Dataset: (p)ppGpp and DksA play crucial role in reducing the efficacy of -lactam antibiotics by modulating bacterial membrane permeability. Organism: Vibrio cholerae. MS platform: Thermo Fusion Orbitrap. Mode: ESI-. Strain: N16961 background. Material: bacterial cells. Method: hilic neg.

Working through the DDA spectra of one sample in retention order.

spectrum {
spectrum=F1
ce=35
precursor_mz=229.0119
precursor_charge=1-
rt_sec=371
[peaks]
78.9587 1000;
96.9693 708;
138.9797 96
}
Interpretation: Main product ions: 96.9693 H2O4P-, 78.9587 O3P-. The ion is C5H10O8P-. (p = 1.00)

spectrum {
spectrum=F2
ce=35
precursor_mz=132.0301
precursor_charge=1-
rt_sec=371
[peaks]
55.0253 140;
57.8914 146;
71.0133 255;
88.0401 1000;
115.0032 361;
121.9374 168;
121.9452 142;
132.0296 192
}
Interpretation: Fragment formulas: 115.0032 C4H3O4-, 88.0401 C3H6NO2-. Best structure, with high confidence: Aspartic acid, NC(CC(=O)O)C(=O)O (C4H7NO4, [M-H]-). Class: Carboxylic acids and derivatives. (p = 0.94).
Candidates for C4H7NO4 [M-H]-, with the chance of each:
Aspartic acid, NC(CC(=O)O)C(=O)O (0.94)
none of these (0.06)

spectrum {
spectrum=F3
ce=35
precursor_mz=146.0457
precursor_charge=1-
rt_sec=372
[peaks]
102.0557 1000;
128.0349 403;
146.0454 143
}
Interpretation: Best structure, with high confidence: glutamic acid, NC(CCC(=O)O)C(=O)O (C5H9NO4, [M-H]-). Class: Carboxylic acids and derivatives. (p = 0.96).
Candidates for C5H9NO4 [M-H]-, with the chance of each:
glutamic acid, NC(CCC(=O)O)C(=O)O (0.96)
none of these (0.04)

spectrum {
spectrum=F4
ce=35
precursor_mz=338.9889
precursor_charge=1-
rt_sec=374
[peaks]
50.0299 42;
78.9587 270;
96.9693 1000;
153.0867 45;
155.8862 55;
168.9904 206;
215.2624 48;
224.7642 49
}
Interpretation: Assigned ions: 168.9904 C3H6O6P-, 96.9693 H2O4P-, 78.9587 O3P-. The ion is C6H13O12P2-. (p = 1.00)

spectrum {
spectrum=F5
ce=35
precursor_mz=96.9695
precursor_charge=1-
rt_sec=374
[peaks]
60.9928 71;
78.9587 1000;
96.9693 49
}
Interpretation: The ion is H2O4P-. May be an in-source fragment. (p = 0.97)

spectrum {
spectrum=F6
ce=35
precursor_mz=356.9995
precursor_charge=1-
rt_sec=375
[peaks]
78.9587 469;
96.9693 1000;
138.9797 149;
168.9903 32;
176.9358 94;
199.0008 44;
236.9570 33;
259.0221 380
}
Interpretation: Fragment formulas: 96.9693 H2O4P-, 78.9587 O3P-. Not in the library, but it fragments like Fructose 1,6-biphosphate (O=C(C(O)COP(=O)(O)O)C(O)C(O)COP(=O)(O)O) offset by +18.0106 = +H2O. That gives C6H15O13P2-. Likely change: water added: a hydrated form, or a less dehydrated ion of the same compound. The scaffold is a hypothesis.

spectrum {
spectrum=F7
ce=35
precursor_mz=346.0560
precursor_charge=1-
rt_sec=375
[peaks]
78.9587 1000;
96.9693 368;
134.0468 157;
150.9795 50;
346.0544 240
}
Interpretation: Main product ions: 150.9795 C3H4O5P-, 134.0468 C5H4N5-, 96.9693 H2O4P-, 78.9587 O3P-. The ion is C10H13N5O7P-. Class: Purine nucleotides. (p = 1.00)

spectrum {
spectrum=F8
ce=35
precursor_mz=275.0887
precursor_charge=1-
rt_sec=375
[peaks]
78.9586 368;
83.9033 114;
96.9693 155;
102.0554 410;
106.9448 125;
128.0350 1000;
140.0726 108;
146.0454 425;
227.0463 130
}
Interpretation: The ion is C10H15N2O7-. Class: Carboxylic acids and derivatives. (p = 1.00)
